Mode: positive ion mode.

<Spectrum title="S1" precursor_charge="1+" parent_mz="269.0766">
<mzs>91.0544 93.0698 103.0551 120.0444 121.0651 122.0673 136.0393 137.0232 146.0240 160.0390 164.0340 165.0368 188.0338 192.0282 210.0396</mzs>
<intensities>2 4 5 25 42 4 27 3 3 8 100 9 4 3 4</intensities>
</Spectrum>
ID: Best ion formula, uncertain: C11H13N2O6+. Retention 0.5 min.
Annotated peaks: 103.0551: C8H7+ (C3H6N2O6 lost); 120.0444: C7H6NO+ (C4H7NO5 lost); 121.0651: C8H9O+ (C3H4N2O5 lost); 136.0393: C7H6NO2+ (C4H7NO4 lost); 160.0390: C9H6NO2+ (C2H7NO4 lost); 164.0340: C8H6NO3+ (C3H7NO3 lost); 188.0338: C10H6NO3+ (CH7NO3 lost); 210.0396: C9H8NO5+ (C2H5NO lost)

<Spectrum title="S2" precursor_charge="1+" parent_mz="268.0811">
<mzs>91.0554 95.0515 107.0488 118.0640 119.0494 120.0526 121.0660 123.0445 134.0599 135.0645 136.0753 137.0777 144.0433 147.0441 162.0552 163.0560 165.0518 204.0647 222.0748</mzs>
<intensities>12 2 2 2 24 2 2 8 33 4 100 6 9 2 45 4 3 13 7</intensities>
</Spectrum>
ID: C12H14NO6+; most likely C12H13NO6 as [M+H]+. No structure assigned. Class: Carboxylic acids and derivatives. Retention 1.1 min.
Possible structures for C12H13NO6 [M+H]+ (probability): 16% O=C(O)CC(=O)NC(Cc1ccc(O)cc1)C(=O)O (in silico); 84% none of these
Annotated peaks: 91.0554: C7H7+ (C5H7NO6 lost); 119.0494: C8H7O+ (C4H7NO5 lost); 123.0445: C7H7O2+ (C5H7NO4 lost); 134.0599: C8H8NO+ (C4H6O5 lost); 136.0753: C8H10NO+ (C4H4O5 lost); 162.0552: C9H8NO2+ (C3H6O4 lost)

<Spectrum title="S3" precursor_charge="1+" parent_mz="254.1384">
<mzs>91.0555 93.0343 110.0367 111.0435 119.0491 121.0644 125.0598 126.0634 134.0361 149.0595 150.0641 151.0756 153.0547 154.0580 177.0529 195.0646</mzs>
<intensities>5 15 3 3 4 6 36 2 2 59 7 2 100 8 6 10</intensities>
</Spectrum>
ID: Composition C13H20NO4+; not identified further. Retention 0.4 min.
Annotated peaks: 93.0343: C6H5O+ (C7H15NO3 lost); 119.0491: C8H7O+ (C5H13NO3 lost); 121.0644: C8H9O+ (C5H11NO3 lost); 125.0598: C7H9O2+ (C6H11NO2 lost); 149.0595: C9H9O2+ (C4H11NO2 lost); 153.0547: C8H9O3+ (C5H11NO lost)

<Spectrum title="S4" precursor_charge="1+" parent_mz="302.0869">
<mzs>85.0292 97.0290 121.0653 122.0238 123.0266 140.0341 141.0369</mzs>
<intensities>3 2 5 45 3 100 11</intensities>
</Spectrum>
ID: Composition C12H16NO8+; not identified further. Retention 0.4 min.
Annotated peaks: 121.0653: C8H9O+ (C4H7NO7 lost); 122.0238: C6H4NO2+ (C6H12O6 lost); 140.0341: C6H6NO3+ (C6H10O5 lost)

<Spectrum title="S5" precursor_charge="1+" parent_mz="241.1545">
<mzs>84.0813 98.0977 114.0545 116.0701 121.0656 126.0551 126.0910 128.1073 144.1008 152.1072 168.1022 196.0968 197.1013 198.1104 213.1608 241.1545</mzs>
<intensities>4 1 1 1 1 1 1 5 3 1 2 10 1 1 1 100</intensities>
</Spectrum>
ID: Composition C12H21N2O3+; not identified further. Retention 0.4 min.
Annotated peaks: 84.0813: C5H10N+ (C7H11NO3 lost); 114.0545: C5H8NO2+ (C7H13NO lost); 116.0701: C5H10NO2+ (C7H11NO lost); 121.0656: C8H9O+ (C4H12N2O2 lost); 126.0551: C6H8NO2+ (C6H13NO lost); 126.0910: C7H12NO+ (C5H9NO2 lost); 128.1073: C7H14NO+ (C5H7NO2 lost); 152.1072: C9H14NO+ (C3H7NO2 lost); 168.1022: C9H14NO2+ (C3H7NO lost); 196.0968: C10H14NO3+ (C2H7N lost); 213.1608: C11H21N2O2+ (CO lost); 241.1545: C12H21N2O3+ precursor

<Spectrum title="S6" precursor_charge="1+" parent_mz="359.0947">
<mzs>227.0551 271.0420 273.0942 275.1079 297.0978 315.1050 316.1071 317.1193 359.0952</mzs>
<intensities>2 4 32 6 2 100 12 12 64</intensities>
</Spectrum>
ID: C13H20NaO10+; most likely C13H20O10 as [M+Na]+. No structure assigned. Retention 0.7 min.
Annotated peaks: 273.0942: C10H18NaO7+ (C3H2O3 lost); 315.1050: C12H20NaO8+ (CO2 lost); 359.0952: C13H20NaO10+ precursor

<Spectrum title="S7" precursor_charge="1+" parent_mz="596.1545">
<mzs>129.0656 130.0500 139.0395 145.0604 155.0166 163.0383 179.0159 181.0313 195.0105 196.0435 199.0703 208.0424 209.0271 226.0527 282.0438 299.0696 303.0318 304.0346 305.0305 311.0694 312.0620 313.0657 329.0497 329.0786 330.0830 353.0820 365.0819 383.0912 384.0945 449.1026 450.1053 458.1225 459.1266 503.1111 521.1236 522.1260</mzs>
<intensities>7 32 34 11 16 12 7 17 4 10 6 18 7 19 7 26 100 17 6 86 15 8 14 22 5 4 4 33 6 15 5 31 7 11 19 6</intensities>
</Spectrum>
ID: C25H30N3O12S+; most likely C25H29N3O12S as [M+H]+. No structure assigned. Class: Carboxylic acids and derivatives. Retention 0.8 min.
Possible structures for C25H29N3O12S [M+H]+ (probability): 9% NC(CCC(=O)NC(CSc1c(C2Oc3cc(O)cc(O)c3CC2O)ccc(O)c1O)C(=O)NCC(=O)O)C(=O)O (in silico); 6% NC(CCC(=O)NC(CSc1cc(C2Oc3cc(O)cc(O)c3CC2O)cc(O)c1O)C(=O)NCC(=O)O)C(=O)O (in silico); 85% none of these
Annotated peaks: 129.0656: C5H9N2O2+; 130.0500: C5H8NO3+; 139.0395: C7H7O3+; 145.0604: C5H9N2O3+; 155.0166: C7H7O2S+; 163.0383: C7H5N3O2+•; 179.0159: C9H7O2S+; 181.0313: C9H9O2S+; 196.0435: C9H10NO2S+; 208.0424: C10H10NO2S+; 209.0271: C10H9O3S+; 282.0438: C12H12NO5S+; 305.0305: C14H9O8+; 312.0620: C15H10N3O5+; 329.0786: C16H13N2O6+; 449.1026: C20H21N2O8S+ (C5H9NO4 lost); 458.1225: C18H24N3O9S+ (C7H6O3 lost); 503.1111: C23H23N2O9S+ (C2H7NO3 lost); 521.1236: C23H25N2O10S+ (C2H5NO2 lost)

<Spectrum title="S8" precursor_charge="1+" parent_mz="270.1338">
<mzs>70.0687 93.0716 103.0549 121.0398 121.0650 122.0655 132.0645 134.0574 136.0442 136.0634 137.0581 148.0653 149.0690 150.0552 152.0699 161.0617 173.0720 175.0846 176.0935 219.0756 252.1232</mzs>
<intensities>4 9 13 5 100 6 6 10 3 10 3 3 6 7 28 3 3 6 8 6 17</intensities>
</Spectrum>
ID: Composition C13H20NO5+; not identified further. Retention 0.4 min.
Annotated peaks: 103.0549: C8H7+ (C5H13NO5 lost); 121.0650: C8H9O+ (C5H11NO4 lost); 150.0552: C8H8NO2+ (C5H12O3 lost); 252.1232: C13H18NO4+ (H2O lost)

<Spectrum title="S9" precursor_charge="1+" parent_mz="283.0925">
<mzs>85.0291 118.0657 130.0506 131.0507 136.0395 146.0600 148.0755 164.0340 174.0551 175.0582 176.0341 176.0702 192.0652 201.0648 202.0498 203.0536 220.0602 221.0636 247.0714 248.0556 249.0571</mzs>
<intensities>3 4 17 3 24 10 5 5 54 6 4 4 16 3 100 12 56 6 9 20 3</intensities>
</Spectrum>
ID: C12H15N2O6+; most likely C12H14N2O6 as [M+H]+. No structure assigned. Class: Carboxylic acids and derivatives. Retention 0.7 min.
Possible structures for C12H14N2O6 [M+H]+ (probability): 20% NC(=O)CCC(Nc1c(O)cccc1C(=O)O)C(=O)O (in silico); 3% Nc1ccc(O)c(C(=O)O)c1C(=O)CCC(N)C(=O)O; 77% none of these
Annotated peaks: 118.0657: C8H8N+ (C4H7NO6 lost); 130.0506: C5H8NO3+ (C7H7NO3 lost); 136.0395: C7H6NO2+ (C5H9NO4 lost); 146.0600: C9H8NO+ (C3H7NO5 lost); 148.0755: C9H10NO+ (C3H5NO5 lost); 164.0340: C8H6NO3+ (C4H9NO3 lost); 174.0551: C10H8NO2+ (C2H7NO4 lost); 176.0341: C9H6NO3+ (C3H9NO3 lost); 176.0702: C10H10NO2+ (C2H5NO4 lost); 192.0652: C10H10NO3+ (C2H5NO3 lost); 202.0498: C11H8NO3+ (CH7NO3 lost); 220.0602: C11H10NO4+ (CH5NO2 lost); 247.0714: C12H11N2O4+ (2 H2O lost); 248.0556: C12H10NO5+ (H2O + NH3 lost)

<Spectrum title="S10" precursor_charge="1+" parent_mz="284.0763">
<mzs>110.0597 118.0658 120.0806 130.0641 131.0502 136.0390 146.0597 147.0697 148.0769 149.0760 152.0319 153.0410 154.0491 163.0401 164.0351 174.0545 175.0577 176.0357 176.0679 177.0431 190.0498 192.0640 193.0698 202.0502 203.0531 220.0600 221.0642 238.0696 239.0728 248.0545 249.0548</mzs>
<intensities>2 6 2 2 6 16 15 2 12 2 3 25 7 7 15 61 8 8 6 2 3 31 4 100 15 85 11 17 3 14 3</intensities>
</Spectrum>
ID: C12H14NO7+; most likely C12H13NO7 as [M+H]+. No structure assigned. Class: Carboxylic acids and derivatives. Retention 1.4 min.
Possible structures for C12H13NO7 [M+H]+ (probability): 21% O=C(O)CCC(Nc1cc(C(=O)O)ccc1O)C(=O)O; 4% O=C(O)CCC(Nc1c(O)cccc1C(=O)O)C(=O)O; 75% none of these
Annotated peaks: 118.0658: C8H8N+ (C4H6O7 lost); 131.0502: C9H7O+ (C3H7NO6 lost); 136.0390: C7H6NO2+ (C5H8O5 lost); 146.0597: C9H8NO+ (C3H6O6 lost); 148.0769: C9H10NO+ (C3H4O6 lost); 163.0401: C9H7O3+ (C3H7NO4 lost); 164.0351: C8H6NO3+ (C4H8O4 lost); 174.0545: C10H8NO2+ (C2H6O5 lost); 202.0502: C11H8NO3+ (CH6O4 lost); 220.0600: C11H10NO4+ (CH2O2 + H2O lost)

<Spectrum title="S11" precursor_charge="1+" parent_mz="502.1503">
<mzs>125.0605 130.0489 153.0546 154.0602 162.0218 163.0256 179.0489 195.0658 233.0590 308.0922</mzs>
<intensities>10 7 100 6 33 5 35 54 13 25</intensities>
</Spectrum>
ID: C20H28N3O10S+; most likely C20H27N3O10S as [M+H]+. No structure assigned. Class: Carboxylic acids and derivatives. Retention 1.1 min.
Annotated peaks: 125.0605: C7H9O2+; 153.0546: C8H9O3+; 162.0218: C5H8NO3S+; 195.0658: C10H11O4+; 233.0590: C8H13N2O4S+

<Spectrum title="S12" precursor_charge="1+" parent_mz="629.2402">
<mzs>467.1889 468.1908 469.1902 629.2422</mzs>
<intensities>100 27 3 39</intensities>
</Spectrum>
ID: C27H42NaO15+; most likely C27H42O15 as [M+Na]+. No structure assigned. Retention 0.8 min.
Annotated peaks: 467.1889: C21H32NaO10+ (C6H10O5 lost); 629.2422: C27H42NaO15+ precursor

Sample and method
Source given for the study: food metagenome
MS platform: maXis
Sample metadata: extract: ethanol-water; method: C18 reverse phase, positive ESI, maXis Impact HD; material: food
Data set: GFOP - Food - Plate1-26;28
